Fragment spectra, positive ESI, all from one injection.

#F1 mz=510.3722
• 81.0716(5)
• 83.0861(8) C6H11+
• 89.0598(6)
• 93.0701(7) C7H9+
• 95.0847(6) C7H11+
• 105.0674(5)
• 109.1006(9) C8H13+
• 119.0845(7)
• 133.0854(6)
• 135.1161(10) C10H15+
• 142.0265(100) C2H9NO4P+
• 147.1153(15)
• 149.1322(5) C11H17+
• 161.1322(14) C12H17+
• 163.1488(5) C12H19+
• 175.1505(8)
• 369.3509(64) C27H45+
• 370.3535(6)
-> Level 3: C29H52NO4P | [M+H]+ | CC(C)CCCC(C)C1CCC2C3CC=C4CC(OP(=O)(O)OCCN)CCC4(C)C3CCC12C or isomer. Eluted at 393 s.

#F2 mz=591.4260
• 81.0695(9) C6H9+
• 85.0309(4)
• 95.0893(3)
• 107.0472(4)
• 128.0611(3)
• 129.0730(3)
• 131.0876(3)
• 145.0502(2)
• 180.1357(2)
• 211.1467(2)
• 275.2698(3)
• 411.3629(100) C29H47O+
• 412.3676(21)
• 413.3708(7)
• 429.3739(6) C29H49O2+
• 430.3751(3)
• 589.4292(26)
• 591.4342(3)
-> Ion C35H59O7+, likely [M+H]+ of C35H58O7; structure open. Eluted at 406 s.
Ranked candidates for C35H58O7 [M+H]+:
  CCC(CCC(C)C1CCC2C3C(=O)C=C4CC(OC5OC(CO)C(O)C(O)C5O)CCC4(C)C3CCC12C)C(C)C 0.47
  none of these 0.53

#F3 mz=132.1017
• 84.9355(7)
• 86.0966(100) C5H12N+
• 87.1026(6)
• 88.0054(10)
• 89.0027(23)
• 92.9484(9)
• 105.0680(8)
• 115.9644(20)
• 117.9629(15)
• 119.9548(6)
• 124.9646(7)
• 132.1006(47) C6H14NO2+ precursor
-> Ion C6H14NO2+, likely [M+H]+ of C6H13NO2; structure open. Eluted at 425 s.
Ranked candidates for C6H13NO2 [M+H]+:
  Leucine, CC(C)CC(N)C(=O)O 0.13
  Isoleucine, CCC(C)C(N)C(=O)O 0.06
  Norleucine, CCCCC(N)C(=O)O 0.04
  none of these 0.77

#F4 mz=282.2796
• 81.0696(18) C6H9+
• 83.0845(10) C6H11+
• 95.0858(21) C7H11+
• 97.0652(12) C6H9O+
• 97.1007(19) C7H13+
• 100.0756(16) C5H10NO+
• 109.0997(16)
• 111.0810(15) C7H11O+
• 111.1149(12)
• 114.0932(12)
• 121.1019(12) C9H13+
• 128.1081(12)
• 135.1158(12)
• 139.1113(9) C9H15O+
• 149.1317(10) C11H17+
• 247.2428(32) C18H31+
• 265.2521(38) C18H33O+
• 282.2794(100) C18H36NO+ precursor
-> Ion C18H36NO+, likely [M+H]+ of C18H35NO; structure open. Eluted at 407 s.

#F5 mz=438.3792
• 83.0857(5) C6H11+
• 85.1017(17) C6H13+
• 87.0454(4)
• 89.0591(89)
• 90.0634(10)
• 99.1169(8) C7H15+
• 107.0690(7)
• 133.0860(87)
• 151.0984(19) C9H13NO+•
• 177.1134(18)
• 195.1233(10) C8H19O5+
• 221.1413(6)
• 227.2355(4)
• 239.1487(100) C10H23O6+
• 240.1543(15)
• 271.2663(7)
• 421.3561(41)
• 422.3513(8)
-> Ion C23H52NO6+, likely [M+NH4]+ of C23H48O6; structure open. Eluted at 386 s.
Ranked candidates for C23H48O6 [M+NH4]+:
  2-[2-[2-[2-(2-tridecoxyethoxy)ethoxy]ethoxy]ethoxy]ethanol, CCCCCCCCCCCCCOCCOCCOCCOCCOCCO 0.30
  none of these 0.70

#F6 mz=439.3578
• 109.0995(13)
• 121.0980(15)
• 123.1168(23) C9H15+
• 135.1144(15)
• 149.1313(25)
• 161.1327(14) C12H17+
• 173.1356(16)
• 175.1481(19) C13H19+
• 179.1813(16)
• 189.1633(53) C14H21+
• 191.1796(80) C14H23+
• 201.1669(20)
• 203.1800(100) C15H23+
• 205.1940(20)
• 217.1983(15)
• 235.1706(18)
• 249.1812(23)
• 439.3577(45) C30H47O2+ precursor
-> Ion formula C30H47O2+; adduct and structure open. Class: Prenol lipids. Eluted at 401 s.
Ranked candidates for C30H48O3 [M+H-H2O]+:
  Dulcioic acid, CC1C(C(=O)O)CCC2(C)CCC3(C)C(=CCC4C5(C)CCC(O)C(C)(C)C5CCC43C)C12 0.09
  Maprounic acid b805169k075, CC1CCC2(C)CCC3(C)C(=CCC4C5(C)CCC(O)C(C)(C)C5CCC43C)C2C1C(=O)O 0.06
  Ursolic acid (Malol), CC1CC(C(=O)O)C2CCC3(C)C(=CCC4C5(C)CCC(O)C(C)(C)C5CCC43C)C2C1C 0.05
  none of these 0.80

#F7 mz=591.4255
• 81.0698(6) C6H9+
• 85.1015(2)
• 119.0856(2)
• 121.1009(2)
• 131.0878(4)
• 135.0861(2)
• 411.3631(100) C29H47O+
• 412.3655(31)
• 413.3704(3)
• 429.3754(6)
• 589.3624(2)
• 589.4271(36)
-> Ion C35H59O7+, likely [M+H]+ of C35H58O7; structure open. Eluted at 405 s.
Ranked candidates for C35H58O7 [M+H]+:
  CCC(CCC(C)C1CCC2C3C(=O)C=C4CC(OC5OC(CO)C(O)C(O)C5O)CCC4(C)C3CCC12C)C(C)C 0.47
  none of these 0.53

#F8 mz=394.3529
• 85.1009(18) C6H13+
• 89.0598(65)
• 90.0623(4)
• 99.1160(3)
• 107.0700(5) C4H11O3+
• 113.1299(5)
• 127.1494(5)
• 133.0870(39)
• 134.0902(4)
• 151.0960(18) C6H15O4+
• 152.0973(3)
• 177.1134(11)
• 183.2157(3)
• 195.1228(100) C8H19O5+
• 196.1270(11)
• 333.2963(4)
• 377.3267(30) C21H45O5+
• 378.3331(7)
-> Ion C21H48NO5+, likely [M+NH4]+ of C21H44O5; structure open. Eluted at 385 s.
Ranked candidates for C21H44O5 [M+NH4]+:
  2-[2-[2-(2-tridecoxyethoxy)ethoxy]ethoxy]ethanol, CCCCCCCCCCCCCOCCOCCOCCOCCO 0.30
  2-[2-[2-[2-(11-methyldodecoxy)ethoxy]ethoxy]ethoxy]ethanol, CC(C)CCCCCCCCCCOCCOCCOCCOCCO 0.05
  none of these 0.65

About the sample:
Organism: Homo sapiens
MS platform: maXis
Study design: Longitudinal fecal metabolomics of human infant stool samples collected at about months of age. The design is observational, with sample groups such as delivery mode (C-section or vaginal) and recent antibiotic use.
Sample: clinical group: vaginal birth; extract: 90% EtOH; treatment: antibiotic use within <6 months; material: stool
Dataset: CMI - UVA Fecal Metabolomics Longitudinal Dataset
Tags: CMI, GNPS, Fecal, Metabolomics
